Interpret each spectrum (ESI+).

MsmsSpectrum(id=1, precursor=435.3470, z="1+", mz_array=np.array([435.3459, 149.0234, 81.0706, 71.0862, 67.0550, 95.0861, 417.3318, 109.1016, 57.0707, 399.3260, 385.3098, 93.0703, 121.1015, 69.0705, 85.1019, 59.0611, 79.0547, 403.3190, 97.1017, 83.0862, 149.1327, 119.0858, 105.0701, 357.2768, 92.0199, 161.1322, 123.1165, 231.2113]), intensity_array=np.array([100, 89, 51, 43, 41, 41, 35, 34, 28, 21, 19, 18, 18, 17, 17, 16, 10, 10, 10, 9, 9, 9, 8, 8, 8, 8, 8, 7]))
The ion is C27H47O4+. Confidence 1.00. It comes off at 6.8 min.
Annotated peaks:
  435.3459 C27H47O4+ (precursor)
  399.3260 C27H43O2+
  231.2113 C17H27+
  161.1322 C12H17+
  149.1327 C11H17+
  149.0234 C8H5O3+
  123.1165 C9H15+
  121.1015 C9H13+
  119.0858 C9H11+
  109.1016 C8H13+
  105.0701 C8H9+
  97.1017 C7H13+
  95.0861 C7H11+
  93.0703 C7H9+
  85.1019 C6H13+
  83.0862 C6H11+
  81.0706 C6H9+
  79.0547 C6H7+
  71.0862 C5H11+
  69.0705 C5H9+
  67.0550 C5H7+
  57.0707 C4H9+

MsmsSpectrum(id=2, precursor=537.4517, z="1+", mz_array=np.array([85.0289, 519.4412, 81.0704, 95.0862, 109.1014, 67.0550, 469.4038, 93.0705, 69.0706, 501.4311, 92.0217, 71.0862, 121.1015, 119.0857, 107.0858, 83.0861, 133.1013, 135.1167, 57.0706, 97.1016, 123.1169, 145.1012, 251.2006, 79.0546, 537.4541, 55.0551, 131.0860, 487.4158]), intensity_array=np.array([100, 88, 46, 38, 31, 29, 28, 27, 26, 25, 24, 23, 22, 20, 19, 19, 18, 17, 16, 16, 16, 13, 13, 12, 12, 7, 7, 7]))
Ion formula probably C33H61O5+. Confidence 0.53. It comes off at 10.1 min.
Annotated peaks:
  537.4541 C33H61O5+ (precursor)
  519.4412 C33H59O4+
  501.4311 C33H57O3+
  487.4158 C32H55O3+
  251.2006 C16H27O2+
  145.1012 C11H13+
  135.1167 C10H15+
  133.1013 C10H13+
  131.0860 C10H11+
  123.1169 C9H15+
  121.1015 C9H13+
  119.0857 C9H11+
  109.1014 C8H13+
  107.0858 C8H11+
  97.1016 C7H13+
  95.0862 C7H11+
  93.0705 C7H9+
  85.0289 C4H5O2+
  83.0861 C6H11+
  81.0704 C6H9+
  79.0546 C6H7+
  71.0862 C5H11+
  69.0706 C5H9+
  67.0550 C5H7+
  57.0706 C4H9+
  55.0551 C4H7+

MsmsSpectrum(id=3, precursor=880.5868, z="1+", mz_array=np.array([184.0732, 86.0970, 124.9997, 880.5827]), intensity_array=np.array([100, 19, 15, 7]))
phosphatidylcholine; PC 44:11; C52H82NO8P; [M+H]+. Sum composition; the individual chains are not resolved. It comes off at 10.8 min.
Annotated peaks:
  880.5827 C52H83NO8P+ (precursor)
  184.0732 C5H15NO4P+
  124.9997 C2H6O4P+
  86.0970 C5H12N+

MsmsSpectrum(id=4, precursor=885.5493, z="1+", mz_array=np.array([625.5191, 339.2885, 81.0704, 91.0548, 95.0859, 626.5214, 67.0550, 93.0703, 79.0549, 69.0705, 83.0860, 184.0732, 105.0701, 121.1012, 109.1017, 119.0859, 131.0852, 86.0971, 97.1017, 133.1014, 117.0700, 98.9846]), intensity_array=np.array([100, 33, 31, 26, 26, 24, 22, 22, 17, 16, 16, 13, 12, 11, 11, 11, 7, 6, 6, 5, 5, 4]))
Likely formula C47H81O13P ([M+H]+, ion C47H82O13P+). Likely class: Glycerophospholipids. Confidence 0.97. It comes off at 11.2 min.
Annotated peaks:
  184.0732 C9H12O4+•
  133.1014 C10H13+
  131.0852 C10H11+
  121.1012 C9H13+
  119.0859 C9H11+
  117.0700 C9H9+
  109.1017 C8H13+
  105.0701 C8H9+
  98.9846 H4O4P+
  97.1017 C7H13+
  95.0859 C7H11+
  93.0703 C7H9+
  91.0548 C7H7+
  83.0860 C6H11+
  81.0704 C6H9+
  79.0549 C6H7+
  69.0705 C5H9+
  67.0550 C5H7+

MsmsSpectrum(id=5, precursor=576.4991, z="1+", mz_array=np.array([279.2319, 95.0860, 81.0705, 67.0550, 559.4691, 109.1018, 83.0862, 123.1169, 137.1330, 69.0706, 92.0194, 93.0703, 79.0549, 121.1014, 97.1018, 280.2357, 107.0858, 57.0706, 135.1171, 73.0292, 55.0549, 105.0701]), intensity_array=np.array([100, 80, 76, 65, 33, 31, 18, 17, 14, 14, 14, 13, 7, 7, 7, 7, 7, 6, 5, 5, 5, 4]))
Likely formula C36H62O4 ([M+NH4]+, ion C36H66NO4+). Confidence 0.81. It comes off at 11.7 min.
Chance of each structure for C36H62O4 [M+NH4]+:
  CCCCCC=CCC=CCCCCCCCC(=O)OC(C=CC=CCCCCCCCC(=O)O)CCCCC 0.07
  CCCCCC=CCC=CCCCCCCCC(=O)OC(CCCCCCC=CCC=CCCCCC)C(=O)O 0.06
  other 0.87
Annotated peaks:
  279.2319 C18H31O2+
  137.1330 C10H17+
  135.1171 C10H15+
  123.1169 C9H15+
  121.1014 C9H13+
  109.1018 C8H13+
  107.0858 C8H11+
  105.0701 C8H9+
  97.1018 C7H13+
  95.0860 C7H11+
  93.0703 C7H9+
  83.0862 C6H11+
  81.0705 C6H9+
  79.0549 C6H7+
  73.0292 C3H5O2+
  69.0706 C5H9+
  67.0550 C5H7+
  57.0706 C4H9+
  55.0549 C4H7+

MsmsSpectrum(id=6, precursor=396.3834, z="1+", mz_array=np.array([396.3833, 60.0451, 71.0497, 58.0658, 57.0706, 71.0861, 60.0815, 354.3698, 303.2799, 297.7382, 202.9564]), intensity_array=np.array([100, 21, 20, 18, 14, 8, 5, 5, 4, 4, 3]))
Ion formula probably C25H50NO2+. Confidence 0.85. It comes off at 11.9 min.
Annotated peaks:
  396.3833 C25H50NO2+ (precursor)
  71.0861 C5H11+
  71.0497 C4H7O+
  60.0815 C3H10N+
  60.0451 C2H6NO+
  58.0658 C3H8N+
  57.0706 C4H9+

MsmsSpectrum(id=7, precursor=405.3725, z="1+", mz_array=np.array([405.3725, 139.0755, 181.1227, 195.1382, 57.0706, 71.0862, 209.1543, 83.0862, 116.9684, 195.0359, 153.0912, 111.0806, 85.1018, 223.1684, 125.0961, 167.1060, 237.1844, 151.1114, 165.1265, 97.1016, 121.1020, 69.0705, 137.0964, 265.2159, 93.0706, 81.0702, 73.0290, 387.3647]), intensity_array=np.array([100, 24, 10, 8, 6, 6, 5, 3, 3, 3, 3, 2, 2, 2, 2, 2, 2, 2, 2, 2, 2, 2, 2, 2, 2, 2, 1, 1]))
Formula only (level 4): ion C27H49O2+; adduct uncertain. It comes off at 12.2 min.
Annotated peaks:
  405.3725 C27H49O2+ (precursor)
  387.3647 C27H47O+
  209.1543 C13H21O2+
  195.1382 C12H19O2+
  181.1227 C11H17O2+
  153.0912 C9H13O2+
  151.1114 C10H15O+
  139.0755 C8H11O2+
  137.0964 C9H13O+
  125.0961 C8H13O+
  121.1020 C9H13+
  111.0806 C7H11O+
  97.1016 C7H13+
  93.0706 C7H9+
  85.1018 C6H13+
  83.0862 C6H11+
  81.0702 C6H9+
  73.0290 C3H5O2+
  71.0862 C5H11+
  69.0705 C5H9+
  57.0706 C4H9+

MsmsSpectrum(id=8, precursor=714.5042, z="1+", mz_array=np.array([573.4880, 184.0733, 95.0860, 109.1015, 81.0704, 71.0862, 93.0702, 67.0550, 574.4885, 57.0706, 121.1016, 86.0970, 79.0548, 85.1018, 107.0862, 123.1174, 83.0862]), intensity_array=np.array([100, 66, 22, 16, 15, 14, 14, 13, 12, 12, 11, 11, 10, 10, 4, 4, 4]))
The ion is C39H73NO8P+. Likely class: Glycerophospholipids. Confidence 0.99. It comes off at 13.0 min.
Annotated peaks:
  573.4880 C37H65O4+
  184.0733 C5H15NO4P+
  123.1174 C9H15+
  121.1016 C9H13+
  109.1015 C8H13+
  107.0862 C8H11+
  95.0860 C7H11+
  93.0702 C7H9+
  86.0970 C5H12N+
  85.1018 C6H13+
  83.0862 C6H11+
  81.0704 C6H9+
  79.0548 C6H7+
  71.0862 C5H11+
  67.0550 C5H7+
  57.0706 C4H9+

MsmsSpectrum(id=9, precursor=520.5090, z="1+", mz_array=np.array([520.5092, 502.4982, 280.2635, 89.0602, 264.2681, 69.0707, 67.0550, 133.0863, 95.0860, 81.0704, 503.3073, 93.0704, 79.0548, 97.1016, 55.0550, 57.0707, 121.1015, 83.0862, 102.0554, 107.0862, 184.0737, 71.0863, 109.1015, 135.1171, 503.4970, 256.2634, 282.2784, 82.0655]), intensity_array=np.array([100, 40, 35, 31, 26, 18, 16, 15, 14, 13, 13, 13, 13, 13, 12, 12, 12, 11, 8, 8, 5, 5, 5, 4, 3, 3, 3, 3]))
The ion is C34H66NO2+. Confidence 1.00. It comes off at 13.9 min.
Annotated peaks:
  520.5092 C34H66NO2+ (precursor)
  502.4982 C34H64NO+
  280.2635 C18H34NO+
  256.2634 C16H34NO+
  135.1171 C10H15+
  121.1015 C9H13+
  109.1015 C8H13+
  107.0862 C8H11+
  102.0554 C4H8NO2+
  97.1016 C7H13+
  95.0860 C7H11+
  93.0704 C7H9+
  83.0862 C6H11+
  82.0655 C5H8N+
  81.0704 C6H9+
  79.0548 C6H7+
  71.0863 C5H11+
  69.0707 C5H9+
  67.0550 C5H7+
  57.0707 C4H9+
  55.0550 C4H7+

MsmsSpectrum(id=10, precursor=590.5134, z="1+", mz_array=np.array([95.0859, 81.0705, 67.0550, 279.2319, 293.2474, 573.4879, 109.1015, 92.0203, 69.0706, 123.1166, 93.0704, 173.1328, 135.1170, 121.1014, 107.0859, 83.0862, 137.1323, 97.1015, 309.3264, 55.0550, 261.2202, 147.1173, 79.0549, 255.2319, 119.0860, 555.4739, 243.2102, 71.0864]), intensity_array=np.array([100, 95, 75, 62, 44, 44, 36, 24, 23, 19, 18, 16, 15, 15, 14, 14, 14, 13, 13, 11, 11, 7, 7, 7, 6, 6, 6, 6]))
Likely formula C37H64O4 ([M+NH4]+, ion C37H68NO4+). Confidence 0.87. It comes off at 14.3 min.
Annotated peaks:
  573.4879 C37H65O4+
  279.2319 C18H31O2+
  255.2319 C16H31O2+
  173.1328 C13H17+
  147.1173 C11H15+
  137.1323 C10H17+
  135.1170 C10H15+
  123.1166 C9H15+
  121.1014 C9H13+
  119.0860 C9H11+
  109.1015 C8H13+
  107.0859 C8H11+
  97.1015 C7H13+
  95.0859 C7H11+
  93.0704 C7H9+
  83.0862 C6H11+
  81.0705 C6H9+
  79.0549 C6H7+
  71.0864 C5H11+
  69.0706 C5H9+
  67.0550 C5H7+
  55.0550 C4H7+

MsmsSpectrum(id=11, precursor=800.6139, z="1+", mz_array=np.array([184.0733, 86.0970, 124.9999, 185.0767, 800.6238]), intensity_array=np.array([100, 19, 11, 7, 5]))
Likely formula C45H86NO8P ([M+H]+, ion C45H87NO8P+). Likely class: Glycerophospholipids. Confidence 0.98. It comes off at 15.3 min.
Annotated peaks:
  800.6238 C45H87NO8P+ (precursor)
  184.0733 C5H15NO4P+
  124.9999 C2H6O4P+
  86.0970 C5H12N+

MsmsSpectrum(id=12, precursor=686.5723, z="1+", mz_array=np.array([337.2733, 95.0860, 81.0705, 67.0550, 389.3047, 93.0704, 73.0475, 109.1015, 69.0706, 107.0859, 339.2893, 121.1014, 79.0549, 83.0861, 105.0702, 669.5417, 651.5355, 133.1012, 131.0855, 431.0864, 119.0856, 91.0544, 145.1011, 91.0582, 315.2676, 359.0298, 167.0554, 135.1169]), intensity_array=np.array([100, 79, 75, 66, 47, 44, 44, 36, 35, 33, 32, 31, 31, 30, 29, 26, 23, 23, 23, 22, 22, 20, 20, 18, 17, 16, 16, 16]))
Fragments are those of a diacylglycerol. Mass fits DG 18:2_22:4, C43H72O5, as [M+NH4]+. It comes off at 15.3 min.
Annotated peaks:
  651.5355 C43H71O4+
  145.1011 C11H13+
  135.1169 C10H15+
  133.1012 C10H13+
  131.0855 C10H11+
  121.1014 C9H13+
  119.0856 C9H11+
  109.1015 C8H13+
  107.0859 C8H11+
  105.0702 C8H9+
  95.0860 C7H11+
  93.0704 C7H9+
  91.0544 C7H7+
  83.0861 C6H11+
  81.0705 C6H9+
  79.0549 C6H7+
  69.0706 C5H9+
  67.0550 C5H7+

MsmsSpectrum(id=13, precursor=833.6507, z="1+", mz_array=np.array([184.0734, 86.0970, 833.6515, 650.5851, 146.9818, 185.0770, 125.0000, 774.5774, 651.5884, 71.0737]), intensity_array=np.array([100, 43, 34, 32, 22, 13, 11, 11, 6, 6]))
The ion is C47H91N2NaO6P+. Likely class: Sphingolipids. Confidence 0.99. It comes off at 15.5 min.
Annotated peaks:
  833.6515 C47H91N2NaO6P+ (precursor)
  774.5774 C44H82NNaO6P+
  146.9818 C2H5NaO4P+
  86.0970 C5H12N+

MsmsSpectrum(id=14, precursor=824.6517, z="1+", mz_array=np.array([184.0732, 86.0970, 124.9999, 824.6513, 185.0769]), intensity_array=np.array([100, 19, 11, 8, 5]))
Likely formula C48H90NO7P ([M+H]+, ion C48H91NO7P+). Likely class: Glycerophospholipids. Confidence 0.95. It comes off at 15.6 min.
Annotated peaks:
  824.6513 C48H91NO7P+ (precursor)
  184.0732 C5H15NO4P+
  124.9999 C2H6O4P+
  86.0970 C5H12N+

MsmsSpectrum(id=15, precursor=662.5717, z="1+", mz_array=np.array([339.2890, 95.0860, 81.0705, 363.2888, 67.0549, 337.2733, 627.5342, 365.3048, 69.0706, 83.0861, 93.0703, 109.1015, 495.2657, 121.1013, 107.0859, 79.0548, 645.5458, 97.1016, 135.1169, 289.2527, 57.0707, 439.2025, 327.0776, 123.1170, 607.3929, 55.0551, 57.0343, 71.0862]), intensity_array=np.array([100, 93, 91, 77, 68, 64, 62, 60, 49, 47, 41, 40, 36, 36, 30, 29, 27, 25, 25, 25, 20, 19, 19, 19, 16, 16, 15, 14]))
DG 38:4, C41H72O5, [M+NH4]+; diacylglycerol by its class-specific fragments. It comes off at 15.6 min.
Annotated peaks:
  645.5458 C41H73O5+
  289.2527 C20H33O+
  135.1169 C10H15+
  123.1170 C9H15+
  121.1013 C9H13+
  109.1015 C8H13+
  107.0859 C8H11+
  97.1016 C7H13+
  95.0860 C7H11+
  93.0703 C7H9+
  83.0861 C6H11+
  81.0705 C6H9+
  79.0548 C6H7+
  71.0862 C5H11+
  69.0706 C5H9+
  67.0549 C5H7+
  57.0707 C4H9+
  57.0343 C3H5O+
  55.0551 C4H7+

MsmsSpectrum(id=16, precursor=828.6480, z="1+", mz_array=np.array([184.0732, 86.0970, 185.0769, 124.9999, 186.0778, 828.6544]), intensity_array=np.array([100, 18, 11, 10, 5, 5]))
The ion is C47H91NO8P+. Likely class: Glycerophospholipids. Confidence 1.00. It comes off at 15.7 min.
Annotated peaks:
  828.6544 C47H91NO8P+ (precursor)
  184.0732 C5H15NO4P+
  124.9999 C2H6O4P+
  86.0970 C5H12N+

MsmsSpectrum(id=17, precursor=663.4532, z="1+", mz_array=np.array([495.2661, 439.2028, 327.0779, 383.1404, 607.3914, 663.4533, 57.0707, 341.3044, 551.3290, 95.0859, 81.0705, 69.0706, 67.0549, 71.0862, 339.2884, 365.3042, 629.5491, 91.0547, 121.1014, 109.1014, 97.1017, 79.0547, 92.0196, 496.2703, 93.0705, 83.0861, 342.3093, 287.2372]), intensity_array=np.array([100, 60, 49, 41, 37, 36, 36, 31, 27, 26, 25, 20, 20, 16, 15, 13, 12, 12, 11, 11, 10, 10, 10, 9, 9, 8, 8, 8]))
Likely formula C42H63O4P ([M+H]+, ion C42H64O4P+). Likely class: Organic phosphoric acids and derivatives. Confidence 0.98. It comes off at 16.0 min.
Chance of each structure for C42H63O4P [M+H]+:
  Tris(2,4-di-tert-butylphenyl)phosphate, CC(C)(C)c1ccc(OP(=O)(Oc2ccc(C(C)(C)C)cc2C(C)(C)C)Oc2ccc(C(C)(C)C)cc2C(C)(C)C)c(C(C)(C)C)c1 0.25
  tris(3,5-ditert-butylphenyl) phosphate, CC(C)(C)c1cc(OP(=O)(Oc2cc(C(C)(C)C)cc(C(C)(C)C)c2)Oc2cc(C(C)(C)C)cc(C(C)(C)C)c2)cc(C(C)(C)C)c1 0.09
  tris(3,4-ditert-butylphenyl) phosphate, CC(C)(C)c1ccc(OP(=O)(Oc2ccc(C(C)(C)C)c(C(C)(C)C)c2)Oc2ccc(C(C)(C)C)c(C(C)(C)C)c2)cc1C(C)(C)C 0.06
  tris(2,5-ditert-butylphenyl) phosphate, CC(C)(C)c1ccc(C(C)(C)C)c(OP(=O)(Oc2cc(C(C)(C)C)ccc2C(C)(C)C)Oc2cc(C(C)(C)C)ccc2C(C)(C)C)c1 0.05
  other 0.55
Annotated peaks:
  663.4533 C42H64O4P+ (precursor)
  607.3914 C38H56O4P+
  551.3290 C34H48O4P+
  495.2661 C30H40O4P+
  287.2372 C20H31O+
  121.1014 C9H13+
  109.1014 C8H13+
  97.1017 C7H13+
  95.0859 C7H11+
  93.0705 C7H9+
  91.0547 C7H7+
  83.0861 C6H11+
  81.0705 C6H9+
  79.0547 C6H7+
  71.0862 C5H11+
  69.0706 C5H9+
  67.0549 C5H7+
  57.0707 C4H9+

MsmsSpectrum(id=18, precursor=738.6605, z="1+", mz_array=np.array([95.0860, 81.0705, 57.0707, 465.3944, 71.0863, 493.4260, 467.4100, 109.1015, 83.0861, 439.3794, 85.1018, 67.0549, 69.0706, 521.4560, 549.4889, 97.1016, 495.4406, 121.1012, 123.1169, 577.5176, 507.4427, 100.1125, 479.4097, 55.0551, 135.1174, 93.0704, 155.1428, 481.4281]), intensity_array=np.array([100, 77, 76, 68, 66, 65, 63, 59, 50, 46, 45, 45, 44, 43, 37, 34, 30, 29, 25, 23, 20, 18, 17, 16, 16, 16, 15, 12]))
The ion is C45H88NO6+. Likely class: Glycerolipids. Confidence 1.00. It comes off at 17.4 min.
Annotated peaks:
  549.4889 C35H65O4+
  507.4427 C32H59O4+
  493.4260 C31H57O4+
  481.4281 C30H57O4+
  479.4097 C30H55O4+
  467.4100 C29H55O4+
  465.3944 C29H53O4+
  439.3794 C27H51O4+
  155.1428 C10H19O+
  135.1174 C10H15+
  123.1169 C9H15+
  121.1012 C9H13+
  109.1015 C8H13+
  97.1016 C7H13+
  95.0860 C7H11+
  93.0704 C7H9+
  85.1018 C6H13+
  83.0861 C6H11+
  81.0705 C6H9+
  71.0863 C5H11+
  69.0706 C5H9+
  67.0549 C5H7+
  57.0707 C4H9+
  55.0551 C4H7+

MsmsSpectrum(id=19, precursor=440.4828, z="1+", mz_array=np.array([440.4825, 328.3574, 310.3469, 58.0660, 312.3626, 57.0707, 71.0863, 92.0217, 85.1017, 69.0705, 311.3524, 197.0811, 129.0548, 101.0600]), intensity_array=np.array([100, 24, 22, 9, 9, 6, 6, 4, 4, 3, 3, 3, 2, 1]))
The ion is C29H62NO+. Confidence 0.98. It comes off at 17.9 min.
Annotated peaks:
  440.4825 C29H62NO+ (precursor)
  328.3574 C21H46NO+
  312.3626 C21H46N+
  310.3469 C21H44N+
  85.1017 C6H13+
  71.0863 C5H11+
  69.0705 C5H9+
  58.0660 C3H8N+
  57.0707 C4H9+

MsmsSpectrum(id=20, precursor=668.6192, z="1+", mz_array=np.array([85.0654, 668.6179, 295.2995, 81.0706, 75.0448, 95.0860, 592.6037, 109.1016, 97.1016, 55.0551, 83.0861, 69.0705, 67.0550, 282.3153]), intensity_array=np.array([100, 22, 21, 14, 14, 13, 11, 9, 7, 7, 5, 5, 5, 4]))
Ion formula probably C41H82NO5+. Confidence 0.86. It comes off at 18.0 min.
Annotated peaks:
  668.6179 C41H82NO5+ (precursor)
  592.6037 C39H78NO2+
  295.2995 C20H39O+
  109.1016 C8H13+
  97.1016 C7H13+
  95.0860 C7H11+
  85.0654 C5H9O+
  83.0861 C6H11+
  81.0706 C6H9+
  75.0448 C3H7O2+
  69.0705 C5H9+
  67.0550 C5H7+
  55.0551 C4H7+

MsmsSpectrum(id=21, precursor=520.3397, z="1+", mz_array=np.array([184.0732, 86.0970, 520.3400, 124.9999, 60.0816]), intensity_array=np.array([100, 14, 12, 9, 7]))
C26H50NO7P, seen as [M+H]+: LPC 18:2. Belongs to lysophosphatidylcholine. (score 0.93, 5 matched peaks). It comes off at 18.8 min.
Annotated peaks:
  520.3400 C26H51NO7P+ (precursor)
  184.0732 C5H15NO4P+
  124.9999 C2H6O4P+
  86.0970 C5H12N+

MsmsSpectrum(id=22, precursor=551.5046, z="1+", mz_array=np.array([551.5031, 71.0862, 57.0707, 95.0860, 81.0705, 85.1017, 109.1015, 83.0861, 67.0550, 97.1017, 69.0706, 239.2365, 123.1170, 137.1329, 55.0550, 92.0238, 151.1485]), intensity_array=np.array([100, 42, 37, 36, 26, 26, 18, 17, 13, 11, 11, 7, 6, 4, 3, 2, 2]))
The ion is C35H67O4+. Likely class: Glycerolipids. Confidence 1.00. It comes off at 18.9 min.
Annotated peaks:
  551.5031 C35H67O4+ (precursor)
  151.1485 C11H19+
  137.1329 C10H17+
  123.1170 C9H15+
  109.1015 C8H13+
  97.1017 C7H13+
  95.0860 C7H11+
  85.1017 C6H13+
  83.0861 C6H11+
  81.0705 C6H9+
  71.0862 C5H11+
  69.0706 C5H9+
  67.0550 C5H7+
  57.0707 C4H9+
  55.0550 C4H7+

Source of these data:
Organism: Homo sapiens
MS platform: Q-Exactive MS
Study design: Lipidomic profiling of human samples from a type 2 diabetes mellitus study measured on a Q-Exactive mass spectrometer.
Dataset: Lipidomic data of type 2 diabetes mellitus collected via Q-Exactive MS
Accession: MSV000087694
